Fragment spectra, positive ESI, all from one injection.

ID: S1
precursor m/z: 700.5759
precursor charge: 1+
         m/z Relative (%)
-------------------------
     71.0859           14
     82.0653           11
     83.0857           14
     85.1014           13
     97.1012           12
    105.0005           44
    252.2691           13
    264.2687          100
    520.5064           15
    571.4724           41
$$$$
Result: Fragment formulas: 571.4724 C37H63O4+, 264.2687 C18H34N+, 252.2691 C17H34N+, 85.1014 C6H13+, 83.0857 C6H11+, 71.0859 C5H11+. Head-group and chain ions give hexosylceramide: HexCer 18:1;O2/16:0, C40H77NO8, [M+H]+. Double-bond positions are not determined. Elutes at 786 s.

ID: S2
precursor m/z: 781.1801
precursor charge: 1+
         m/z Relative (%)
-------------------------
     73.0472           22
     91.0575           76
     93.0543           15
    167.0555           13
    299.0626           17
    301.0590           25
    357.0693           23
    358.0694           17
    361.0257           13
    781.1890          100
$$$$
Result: Unassigned. Elutes at 790 s.

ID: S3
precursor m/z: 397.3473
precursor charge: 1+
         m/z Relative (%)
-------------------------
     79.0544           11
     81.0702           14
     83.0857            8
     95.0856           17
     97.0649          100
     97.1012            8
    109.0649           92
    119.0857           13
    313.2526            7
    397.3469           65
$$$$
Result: Assigned ions: 109.0649 C7H9O+, 97.0649 C6H9O+, 95.0856 C7H11+, 81.0702 C6H9+. Likely formula C28H44O ([M+H]+, ion C28H45O+). Elutes at 796 s.
Ranked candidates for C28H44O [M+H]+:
  Ergosta-4,24(28)-dien-3-one, C=C(CCC(C)C1CCC2C3CCC4=CC(=O)CCC4(C)C3CCC12C)C(C)C, p=30%
  CCC(C=CCC1CCC2C3CCC4=CC(=O)CCC4(C)C3CCC12C)C(C)C, p=4%
  not listed, p=66%

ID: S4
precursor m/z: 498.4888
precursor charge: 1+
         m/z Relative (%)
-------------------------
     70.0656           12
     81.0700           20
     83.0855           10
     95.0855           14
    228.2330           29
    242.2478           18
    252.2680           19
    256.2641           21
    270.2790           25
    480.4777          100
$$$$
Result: Fragment formulas: 480.4777 C31H62NO2+, 270.2790 C17H36NO+, 256.2641 C16H34NO+, 228.2330 C14H30NO+. Likely formula C31H63NO3 ([M+H]+, ion C31H64NO3+). Class: Sphingolipids. Elutes at 797 s.

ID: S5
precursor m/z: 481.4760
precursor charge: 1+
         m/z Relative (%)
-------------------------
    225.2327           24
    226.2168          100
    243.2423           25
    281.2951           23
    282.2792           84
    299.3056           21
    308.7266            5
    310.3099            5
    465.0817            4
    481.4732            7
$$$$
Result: Fragments: 310.3099 C20H40NO+, 299.3056 C18H39N2O+, 282.2792 C18H36NO+, 281.2951 C18H37N2+, 226.2168 C14H28NO+, 225.2327 C14H29N2+. Likely formula C30H60N2O2 ([M+H]+, ion C30H61N2O2+). Elutes at 798 s.
Ranked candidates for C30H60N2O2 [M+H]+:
  CCCCCCCCCCCCCCCC(=O)NCCNC(=O)CCCCCCCCCCC (in silico), p=18%
  not listed, p=82%

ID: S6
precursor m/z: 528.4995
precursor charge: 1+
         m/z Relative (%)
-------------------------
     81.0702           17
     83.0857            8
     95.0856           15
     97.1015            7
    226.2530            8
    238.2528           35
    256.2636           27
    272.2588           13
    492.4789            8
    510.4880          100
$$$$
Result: Likely formula C32H65NO4 ([M+H]+, ion C32H66NO4+). Class: Sphingolipids. Elutes at 802 s.

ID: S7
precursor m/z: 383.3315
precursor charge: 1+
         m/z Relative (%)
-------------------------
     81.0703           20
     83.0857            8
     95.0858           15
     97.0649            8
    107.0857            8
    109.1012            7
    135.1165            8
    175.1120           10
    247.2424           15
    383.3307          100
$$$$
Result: Assigned ions: 247.2424 C18H31+, 81.0703 C6H9+. [M+H]+ of C27H42O. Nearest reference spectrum Cholest-4,6-Dien-3-One, CC(C)CCCC(C)C1CCC2C3C=CC4=CC(=O)CCC4(C)C3CCC12C; the fit is partial, so an isomer is as likely. Alternative with the same formula: CC(C)CCCC(C)C1CCC2C3=CC=C4CC(=O)CCC4(C)C3CCC21C. Elutes at 807 s.

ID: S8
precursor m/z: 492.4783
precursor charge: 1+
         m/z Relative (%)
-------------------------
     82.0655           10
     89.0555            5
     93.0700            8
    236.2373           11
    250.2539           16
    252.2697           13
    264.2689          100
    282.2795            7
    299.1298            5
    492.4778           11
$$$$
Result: Lipid: Cer 18:1;O2/14:0 (C32H63NO3, [M+H-H2O]+). Elutes at 815 s.

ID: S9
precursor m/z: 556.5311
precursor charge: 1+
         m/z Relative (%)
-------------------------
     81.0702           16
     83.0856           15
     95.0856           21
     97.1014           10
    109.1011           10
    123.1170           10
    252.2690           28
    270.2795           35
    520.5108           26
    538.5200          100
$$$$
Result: Likely formula C34H69NO4 ([M+H]+, ion C34H70NO4+). Class: Sphingolipids. Elutes at 816 s.

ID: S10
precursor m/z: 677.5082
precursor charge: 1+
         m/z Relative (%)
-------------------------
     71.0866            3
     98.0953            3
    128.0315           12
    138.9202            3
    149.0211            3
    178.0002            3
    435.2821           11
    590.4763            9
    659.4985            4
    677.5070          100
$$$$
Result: Peaks explained: 590.4763 C34H65NNaO5+, 435.2821 C22H40N2NaO5+, 128.0315 C3H7NNaO3+. Likely formula C37H70N2O7 ([M+Na]+, ion C37H70N2NaO7+). Elutes at 820 s.
Ranked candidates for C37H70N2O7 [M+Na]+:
  CC(C)CCCCCCCCCCCC(=O)OC(CCCCCCCCCCCC(C)C)CC(=O)NCC(=O)NC(CO)C(=O)O, p=50%
  NAGlySer 15:0/17:0, CCCCCCCCCCCCCCC(=O)OC(CCCCCCCC)CCCCCCCC(=O)NCC(=O)NC(CO)C(=O)O, p=11%
  CCCC(C)CCCCCCCCCC(CC(=O)NCC(=O)NC(CO)C(=O)O)OC(=O)CCCCCCCCCCCC(C)C, p=4%
  not listed, p=35%

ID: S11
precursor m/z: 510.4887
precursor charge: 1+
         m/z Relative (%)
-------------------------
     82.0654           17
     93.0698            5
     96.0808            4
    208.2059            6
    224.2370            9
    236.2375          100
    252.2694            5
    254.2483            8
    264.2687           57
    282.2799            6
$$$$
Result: Peaks explained: 264.2687 C18H34N+, 236.2375 C16H30N+, 224.2370 C15H30N+, 82.0654 C5H8N+. ceramide; Cer 32:1;O2; C32H63NO3; [M+H]+. Elutes at 820 s.

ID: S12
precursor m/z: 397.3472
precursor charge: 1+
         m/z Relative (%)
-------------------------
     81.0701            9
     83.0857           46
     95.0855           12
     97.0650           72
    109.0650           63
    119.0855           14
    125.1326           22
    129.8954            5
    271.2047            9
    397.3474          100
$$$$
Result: Assigned ions: 125.1326 C9H17+, 109.0650 C7H9O+, 97.0650 C6H9O+, 83.0857 C6H11+. Composition C28H45O+; not identified further. Elutes at 821 s.

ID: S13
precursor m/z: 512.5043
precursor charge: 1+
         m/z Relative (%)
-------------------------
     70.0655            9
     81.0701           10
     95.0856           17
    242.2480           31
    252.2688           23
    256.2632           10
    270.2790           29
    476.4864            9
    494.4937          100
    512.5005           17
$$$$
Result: Main product ions: 494.4937 C32H64NO2+, 270.2790 C17H36NO+, 252.2688 C17H34N+, 242.2480 C15H32NO+. Likely formula C32H65NO3 ([M+H]+, ion C32H66NO3+). Class: Sphingolipids. Elutes at 835 s.

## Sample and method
Organisms in the study include: Homo sapiens, Solanum lycopersicum
Acquired on: Q Exactive
Study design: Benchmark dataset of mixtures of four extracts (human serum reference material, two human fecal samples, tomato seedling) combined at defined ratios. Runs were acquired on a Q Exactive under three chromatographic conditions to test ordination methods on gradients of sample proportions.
This injection: group: mixture percent fecal 1_fecal 2_tomato_serum: 0_50_0_50; extract: 70/30 methanol/water, SPE; material: mixture of extracts; method: C18-RTshift chromatography, positive mode, Q Exactive
Dataset: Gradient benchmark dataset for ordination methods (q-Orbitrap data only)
